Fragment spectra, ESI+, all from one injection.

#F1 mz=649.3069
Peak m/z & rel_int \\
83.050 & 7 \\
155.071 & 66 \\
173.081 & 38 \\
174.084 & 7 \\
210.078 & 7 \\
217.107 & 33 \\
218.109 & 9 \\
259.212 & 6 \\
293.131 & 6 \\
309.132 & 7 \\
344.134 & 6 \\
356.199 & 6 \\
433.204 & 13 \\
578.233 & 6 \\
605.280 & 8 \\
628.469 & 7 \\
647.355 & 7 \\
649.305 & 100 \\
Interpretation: Composition C30H49O15+; not identified further. Another ion of the same compound would help confirm this. tR 4.9 min.
Fragment ions: 83.050 C5H7O+; 155.071 C8H11O3+; 173.081 C8H13O4+; 217.107 C10H17O5+; 309.132 C16H21O6+; 605.280 C28H45O14+ (loss of C2H4O); 649.305 C30H49O15+ precursor

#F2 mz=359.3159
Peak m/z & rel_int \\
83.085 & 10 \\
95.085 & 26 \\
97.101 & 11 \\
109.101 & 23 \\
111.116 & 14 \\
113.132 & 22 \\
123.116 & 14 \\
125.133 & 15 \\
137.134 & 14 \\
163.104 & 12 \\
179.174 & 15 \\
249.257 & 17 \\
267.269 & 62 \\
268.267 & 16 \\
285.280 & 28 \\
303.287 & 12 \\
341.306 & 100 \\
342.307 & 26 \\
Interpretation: Composition C21H43O4+; not identified further. tR 8.1 min.
Fragment ions: 83.085 C6H11+; 95.085 C7H11+; 97.101 C7H13+; 109.101 C8H13+; 111.116 C8H15+; 113.132 C8H17+; 123.116 C9H15+; 125.133 C9H17+; 249.257 C18H33+; 267.269 C18H35O+ (loss of C3H8O3); 285.280 C18H37O2+ (loss of C3H6O2); 341.306 C21H41O3+ (loss of H2O)

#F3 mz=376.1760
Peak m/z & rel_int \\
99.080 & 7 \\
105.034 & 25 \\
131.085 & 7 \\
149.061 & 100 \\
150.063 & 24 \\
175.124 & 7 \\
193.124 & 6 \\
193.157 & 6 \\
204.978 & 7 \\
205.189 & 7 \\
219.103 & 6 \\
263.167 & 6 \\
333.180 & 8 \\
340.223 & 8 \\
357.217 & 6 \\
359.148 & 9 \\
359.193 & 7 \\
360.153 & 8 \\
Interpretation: Composition C20H26NO6+; not identified further. tR 5.6 min.
Chance of each structure for C20H22O6 [M+NH4]+: Triethylene glycol dibenzoate, O=C(OCCOCCOCCOC(=O)c1ccccc1)c1ccccc1 (0.40); something else (0.60)
Fragment ions: 99.080 C6H11O+; 105.034 C7H5O+; 131.085 C10H11+; 149.061 C9H9O2+; 359.148 C20H23O6+ (loss of NH3)

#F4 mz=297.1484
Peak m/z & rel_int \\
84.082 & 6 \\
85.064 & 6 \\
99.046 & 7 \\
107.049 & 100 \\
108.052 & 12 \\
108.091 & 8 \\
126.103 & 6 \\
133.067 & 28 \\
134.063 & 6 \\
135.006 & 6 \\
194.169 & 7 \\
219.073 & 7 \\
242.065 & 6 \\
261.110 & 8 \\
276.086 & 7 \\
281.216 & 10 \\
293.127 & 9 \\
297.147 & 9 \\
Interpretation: Composition C19H21O3+; not identified further. tR 4.6 min.
Fragment ions: 107.049 C7H7O+; 297.147 C19H21O3+ precursor

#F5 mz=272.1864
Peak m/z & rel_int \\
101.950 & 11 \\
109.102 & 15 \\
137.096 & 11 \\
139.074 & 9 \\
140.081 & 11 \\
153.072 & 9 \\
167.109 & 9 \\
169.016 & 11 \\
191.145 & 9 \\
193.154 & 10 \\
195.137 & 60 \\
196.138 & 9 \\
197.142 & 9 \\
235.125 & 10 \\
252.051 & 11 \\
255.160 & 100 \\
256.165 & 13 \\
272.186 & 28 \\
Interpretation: Composition C14H26NO4+; not identified further. tR 4.6 min.
Fragment ions: 137.096 C9H13O+; 195.137 C12H19O2+ (loss of C2H7NO2); 255.160 C14H23O4+ (loss of NH3); 272.186 C14H26NO4+ precursor

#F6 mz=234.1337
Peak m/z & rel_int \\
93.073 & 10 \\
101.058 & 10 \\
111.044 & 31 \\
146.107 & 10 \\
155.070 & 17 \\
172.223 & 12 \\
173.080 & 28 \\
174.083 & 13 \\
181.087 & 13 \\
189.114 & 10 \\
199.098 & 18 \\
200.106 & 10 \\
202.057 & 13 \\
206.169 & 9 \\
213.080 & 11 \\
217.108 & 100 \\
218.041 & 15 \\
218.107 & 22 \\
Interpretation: Composition C10H20NO5+; not identified further. tR 2.4 min.
Fragment ions: 111.044 C6H7O2+; 155.070 C8H11O3+ (loss of C2H9NO2); 173.080 C8H13O4+ (loss of C2H7NO); 217.108 C10H17O5+ (loss of NH3)

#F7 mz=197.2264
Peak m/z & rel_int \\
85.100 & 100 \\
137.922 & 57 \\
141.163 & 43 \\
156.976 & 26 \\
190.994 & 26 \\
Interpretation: Composition C14H29+; not identified further. tR 7.6 min.
Fragment ions: 85.100 C6H13+; 141.163 C10H21+ (loss of C4H8)

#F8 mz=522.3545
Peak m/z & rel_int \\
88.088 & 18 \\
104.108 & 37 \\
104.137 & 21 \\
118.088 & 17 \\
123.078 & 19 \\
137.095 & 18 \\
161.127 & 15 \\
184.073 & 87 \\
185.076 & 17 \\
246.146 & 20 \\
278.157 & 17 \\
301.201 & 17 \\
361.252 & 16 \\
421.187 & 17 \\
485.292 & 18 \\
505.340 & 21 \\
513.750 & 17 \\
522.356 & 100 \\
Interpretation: Lipid: LPC 18:1 (C26H52NO7P, [M+H]+). The chain is known only by its carbons and double bonds. tR 6.2 min.
Fragment ions: 104.108 C5H14NO+; 184.073 C5H15NO4P+; 522.356 C26H53NO7P+ precursor

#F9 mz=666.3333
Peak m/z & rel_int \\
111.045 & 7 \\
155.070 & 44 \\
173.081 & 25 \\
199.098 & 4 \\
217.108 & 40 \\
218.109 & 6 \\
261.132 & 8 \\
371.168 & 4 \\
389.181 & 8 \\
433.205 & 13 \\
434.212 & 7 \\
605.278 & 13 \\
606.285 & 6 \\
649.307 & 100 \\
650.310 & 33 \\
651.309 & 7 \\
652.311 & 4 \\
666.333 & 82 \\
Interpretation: C30H52NO15+; most likely C30H48O15 as [M+NH4]+. No structure assigned. Class: Carboxylic acids and derivatives. tR 5.0 min.
Chance of each structure for C30H48O15 [M+NH4]+: O=C1CCCCC(=O)OCCOCCOC(=O)CCCCC(=O)OCCOCCOC(=O)CCCCC(=O)OCCOCCO1 (in silico) (0.21); something else (0.79)
Fragment ions: 155.070 C8H11O3+; 173.081 C8H13O4+; 217.108 C10H17O5+; 389.181 C18H29O9+; 433.205 C20H33O10+; 605.278 C28H45O14+ (loss of C2H7NO); 649.307 C30H49O15+ (loss of NH3); 666.333 C30H52NO15+ precursor

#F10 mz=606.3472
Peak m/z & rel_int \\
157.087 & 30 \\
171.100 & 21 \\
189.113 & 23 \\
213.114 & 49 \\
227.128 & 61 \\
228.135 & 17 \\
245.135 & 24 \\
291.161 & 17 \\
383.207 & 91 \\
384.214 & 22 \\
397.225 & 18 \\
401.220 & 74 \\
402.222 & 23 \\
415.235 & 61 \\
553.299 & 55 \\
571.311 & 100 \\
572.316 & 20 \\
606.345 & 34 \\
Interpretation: Composition C29H52NO12+; not identified further. Class: Glycerolipids. tR 5.2 min.
Fragment ions: 189.113 C9H17O4+; 213.114 C14H15NO+•; 227.128 C12H19O4+; 291.161 C20H21NO+•; 383.207 C20H31O7+; 384.214 C20H32O7+•; 553.299 C29H45O10+ (loss of 2 H2O + NH3); 571.311 C29H47O11+ (loss of H2O + NH3); 606.345 C29H52NO12+ precursor

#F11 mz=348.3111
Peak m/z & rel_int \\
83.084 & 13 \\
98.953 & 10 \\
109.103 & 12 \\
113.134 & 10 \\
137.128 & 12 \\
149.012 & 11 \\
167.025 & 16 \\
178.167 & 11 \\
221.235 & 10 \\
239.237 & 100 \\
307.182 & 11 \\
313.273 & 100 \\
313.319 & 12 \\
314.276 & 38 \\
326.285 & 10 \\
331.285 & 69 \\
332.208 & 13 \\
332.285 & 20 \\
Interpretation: Composition C19H42NO4+; not identified further. tR 7.5 min.
Chance of each structure for C19H38O4 [M+NH4]+: Ceratodictyol, CCCCCCCCCCC(O)C=CCCCOCC(O)CO (0.13); something else (0.87)
Fragment ions: 239.237 C16H31O+; 313.273 C19H37O3+ (loss of H2O + NH3); 331.285 C19H39O4+ (loss of NH3)

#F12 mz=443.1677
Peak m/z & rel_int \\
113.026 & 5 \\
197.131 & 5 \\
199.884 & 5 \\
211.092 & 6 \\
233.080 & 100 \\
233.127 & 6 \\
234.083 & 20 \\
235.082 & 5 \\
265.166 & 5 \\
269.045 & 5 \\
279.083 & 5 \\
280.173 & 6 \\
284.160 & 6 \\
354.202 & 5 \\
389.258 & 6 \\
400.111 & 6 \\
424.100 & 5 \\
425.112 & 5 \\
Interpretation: Composition C22H28NaO8+; not identified further. tR 3.3 min.
Fragment ions: 233.080 C13H13O4+

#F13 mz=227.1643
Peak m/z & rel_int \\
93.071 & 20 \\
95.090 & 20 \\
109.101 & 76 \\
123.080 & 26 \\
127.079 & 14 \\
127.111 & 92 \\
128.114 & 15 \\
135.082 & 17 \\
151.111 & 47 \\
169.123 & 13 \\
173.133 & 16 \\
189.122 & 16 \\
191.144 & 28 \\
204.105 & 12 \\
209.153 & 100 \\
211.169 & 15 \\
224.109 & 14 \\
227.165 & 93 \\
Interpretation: C13H23O3+; most likely C13H22O3 as [M+H]+. No structure assigned. tR 3.0 min.
Fragment ions: 93.071 C7H9+; 109.101 C8H13+; 123.080 C8H11O+; 127.111 C8H15O+; 151.111 C10H15O+ (loss of C3H8O2); 169.123 C10H17O2+ (loss of C3H6O); 173.133 C13H17+ (loss of 3 H2O); 191.144 C13H19O+ (loss of 2 H2O); 209.153 C13H21O2+ (loss of H2O); 227.165 C13H23O3+ precursor

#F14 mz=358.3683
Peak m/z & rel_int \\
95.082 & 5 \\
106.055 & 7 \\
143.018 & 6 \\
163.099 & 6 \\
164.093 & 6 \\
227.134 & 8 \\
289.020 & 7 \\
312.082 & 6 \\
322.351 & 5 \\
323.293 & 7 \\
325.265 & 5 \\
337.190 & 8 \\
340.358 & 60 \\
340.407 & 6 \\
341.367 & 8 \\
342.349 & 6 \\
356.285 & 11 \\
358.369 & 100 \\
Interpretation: Composition C22H48NO2+; not identified further. tR 7.1 min.
Fragment ions: 340.358 C22H46NO+ (loss of H2O); 358.369 C22H48NO2+ precursor

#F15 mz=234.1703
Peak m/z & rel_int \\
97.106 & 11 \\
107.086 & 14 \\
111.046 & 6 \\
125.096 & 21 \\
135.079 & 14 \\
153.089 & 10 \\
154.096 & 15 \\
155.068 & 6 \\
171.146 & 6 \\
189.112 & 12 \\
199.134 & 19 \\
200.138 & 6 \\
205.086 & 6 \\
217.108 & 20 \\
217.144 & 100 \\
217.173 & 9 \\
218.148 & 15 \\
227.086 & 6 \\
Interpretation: Composition C11H24NO4+; not identified further. tR 4.4 min.
Fragment ions: 107.086 C8H11+; 125.096 C8H13O+; 135.079 C9H11O+ (loss of C2H13NO3); 189.112 C9H17O4+ (loss of C2H7N); 199.134 C11H19O3+ (loss of H2O + NH3); 217.144 C11H21O4+ (loss of NH3)

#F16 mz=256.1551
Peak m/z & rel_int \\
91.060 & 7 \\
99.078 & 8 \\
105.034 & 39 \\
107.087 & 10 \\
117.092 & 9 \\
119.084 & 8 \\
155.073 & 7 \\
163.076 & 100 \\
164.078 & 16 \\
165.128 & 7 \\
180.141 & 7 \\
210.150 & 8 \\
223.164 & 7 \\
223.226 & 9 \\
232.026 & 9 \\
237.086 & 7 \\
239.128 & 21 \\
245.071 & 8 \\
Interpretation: Composition C13H22NO4+; not identified further. tR 4.2 min.
Fragment ions: 105.034 C7H5O+; 163.076 C10H11O2+ (loss of C3H11NO2); 239.128 C13H19O4+ (loss of NH3)

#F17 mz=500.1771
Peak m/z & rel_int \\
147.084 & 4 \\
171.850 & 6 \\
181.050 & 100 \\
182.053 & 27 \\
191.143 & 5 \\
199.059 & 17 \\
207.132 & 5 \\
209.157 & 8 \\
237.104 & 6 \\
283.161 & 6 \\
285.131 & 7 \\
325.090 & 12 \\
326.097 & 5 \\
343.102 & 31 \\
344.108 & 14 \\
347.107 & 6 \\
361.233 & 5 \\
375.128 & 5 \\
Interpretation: C22H30NO12+; most likely C22H26O12 as [M+NH4]+. No structure assigned. Class: Tannins. tR 3.0 min.
Chance of each structure for C22H26O12 [M+NH4]+: 4-Hydroxy-2-methoxyphenol 1-O-(6-O-syringoyl)glucoside, COc1cc(O)ccc1OC1OC(COC(=O)c2cc(OC)c(O)c(OC)c2)C(O)C(O)C1O (0.23); COc1cc(OC2OC(COC(=O)c3cc(OC)c(O)c(OC)c3)C(O)C(O)C2O)ccc1O (0.12); something else (0.65)
Fragment ions: 181.050 C9H9O4+; 191.143 C13H19O+; 199.059 C9H11O5+; 343.102 C15H19O9+; 375.128 C16H23O10+

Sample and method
Organism: Homo sapiens
MS platform: maXis
Run details: clinical group: healthy; method: C18 reverse phase, ESI positive, maXis; extract: ethanol-water (1:1); material: skin swab
Project: Metabolites of psoriasis vs healthy skin Pilot study
